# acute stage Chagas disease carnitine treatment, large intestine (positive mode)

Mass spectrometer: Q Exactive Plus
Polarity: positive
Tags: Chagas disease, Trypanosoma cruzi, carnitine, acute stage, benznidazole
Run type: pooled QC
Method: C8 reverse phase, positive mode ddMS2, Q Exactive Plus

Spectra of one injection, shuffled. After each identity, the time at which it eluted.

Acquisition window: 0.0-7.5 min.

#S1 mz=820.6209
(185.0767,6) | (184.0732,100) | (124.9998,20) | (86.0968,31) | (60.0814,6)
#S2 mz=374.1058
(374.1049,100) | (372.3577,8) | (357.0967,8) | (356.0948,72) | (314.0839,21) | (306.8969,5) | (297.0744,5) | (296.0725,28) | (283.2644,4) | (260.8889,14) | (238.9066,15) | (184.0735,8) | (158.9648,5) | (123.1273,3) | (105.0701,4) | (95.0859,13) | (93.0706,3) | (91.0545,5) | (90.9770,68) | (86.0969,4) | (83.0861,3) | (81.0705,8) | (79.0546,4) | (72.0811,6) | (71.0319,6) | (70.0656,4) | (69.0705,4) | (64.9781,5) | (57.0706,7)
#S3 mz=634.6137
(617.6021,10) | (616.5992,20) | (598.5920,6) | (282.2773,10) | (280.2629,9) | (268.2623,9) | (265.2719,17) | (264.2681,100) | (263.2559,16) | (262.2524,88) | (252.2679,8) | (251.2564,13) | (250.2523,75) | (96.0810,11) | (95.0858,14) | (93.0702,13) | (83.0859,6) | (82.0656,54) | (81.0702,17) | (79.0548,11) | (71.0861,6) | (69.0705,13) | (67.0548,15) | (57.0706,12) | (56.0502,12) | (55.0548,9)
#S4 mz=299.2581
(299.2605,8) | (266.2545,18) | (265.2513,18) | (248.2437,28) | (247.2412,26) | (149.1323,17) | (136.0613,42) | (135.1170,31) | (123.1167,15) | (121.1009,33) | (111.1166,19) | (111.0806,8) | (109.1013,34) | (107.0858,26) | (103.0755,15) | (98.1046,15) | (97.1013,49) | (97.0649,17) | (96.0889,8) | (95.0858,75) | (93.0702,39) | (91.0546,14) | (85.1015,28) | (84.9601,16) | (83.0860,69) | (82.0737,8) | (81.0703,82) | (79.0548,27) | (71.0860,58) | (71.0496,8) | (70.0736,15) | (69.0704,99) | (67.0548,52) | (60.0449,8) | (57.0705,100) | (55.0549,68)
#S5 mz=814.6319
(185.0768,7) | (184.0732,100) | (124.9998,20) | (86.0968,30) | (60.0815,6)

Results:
S1 (820.6209): Ion C48H87NO7P+, likely [M+H]+ of C48H86NO7P; structure open. Class: Glycerophospholipids. It comes off at 259 s.
Peak assignments: 184.0732 C5H15NO4P+; 124.9998 C2H6O4P+; 86.0968 C5H12N+; 60.0814 C3H10N+
S2 (374.1058): Ion C13H21NNaO10+, likely [M+Na]+ of C13H21NO10; structure open. It comes off at 340 s.
Candidates for C13H21NO10 [M+Na]+, with the chance of each: N-Acetyl-9-O-acetylneuraminic acid, CC(=O)NC1C(O)CC(O)(C(=O)O)OC1C(O)C(O)COC(C)=O, p=0.15; CC(=O)NC1C(OC(C)=O)CC(O)(C(=O)O)OC1C(O)C(O)CO, p=0.08; 7-O-Acetyl-N-acetylneuraminic acid, CC(=O)NC1C(O)CC(O)(C(=O)O)OC1C(OC(C)=O)C(O)CO, p=0.04; CC(=O)NC1C(C(O)C(O)CO)OC(O)(C(=O)O)CC1(O)C(C)=O, p=0.04; CC(=O)NC1C(O)CC(O)(C(=O)O)OC1C(O)C(CO)OC(C)=O, p=0.04; other, p=0.65
Peak assignments: 374.1049 precursor; 356.0948 C13H19NNaO9+; 314.0839 C11H17NNaO8+; 105.0701 C8H9+; 95.0859 C7H11+; 93.0706 C7H9+; 91.0545 C7H7+; 86.0969 C5H12N+; 83.0861 C6H11+; 81.0705 C6H9+; 79.0546 C6H7+; 72.0811 C4H10N+; 70.0656 C4H8N+; 69.0705 C5H9+; 57.0706 C4H9+
S3 (634.6137): Ion C41H80NO3+, likely [M+H]+ of C41H79NO3; structure open. Class: Sphingolipids. It comes off at 294 s.
Peak assignments: 598.5920 C41H76NO+; 280.2629 C18H34NO+; 264.2681 C18H34N+; 262.2524 C18H32N+; 252.2679 C17H34N+; 250.2523 C17H32N+; 96.0810 C6H10N+; 95.0858 C7H11+; 93.0702 C7H9+; 83.0859 C6H11+; 82.0656 C5H8N+; 81.0702 C6H9+; 79.0548 C6H7+; 71.0861 C5H11+; 69.0705 C5H9+; 67.0548 C5H7+; 57.0706 C4H9+; 56.0502 C3H6N+; 55.0548 C4H7+
S4 (299.2581): The ion is C18H35O3+. It comes off at 404 s.
Peak assignments: 299.2605 precursor; 149.1323 C11H17+; 135.1170 C10H15+; 123.1167 C9H15+; 121.1009 C9H13+; 111.1166 C8H15+; 111.0806 C7H11O+; 109.1013 C8H13+; 107.0858 C8H11+; 103.0755 C5H11O2+; 97.1013 C7H13+; 97.0649 C6H9O+; 95.0858 C7H11+; 93.0702 C7H9+; 91.0546 C7H7+; 85.1015 C6H13+; 83.0860 C6H11+; 81.0703 C6H9+; 79.0548 C6H7+; 71.0860 C5H11+; 71.0496 C4H7O+; 69.0704 C5H9+; 67.0548 C5H7+; 57.0705 C4H9+; 55.0549 C4H7+
S5 (814.6319): Ion C46H89NO8P+, likely [M+H]+ of C46H88NO8P; structure open. It comes off at 329 s.
Peak assignments: 184.0732 C5H15NO4P+; 124.9998 C2H6O4P+; 86.0968 C5H12N+; 60.0815 C3H10N+
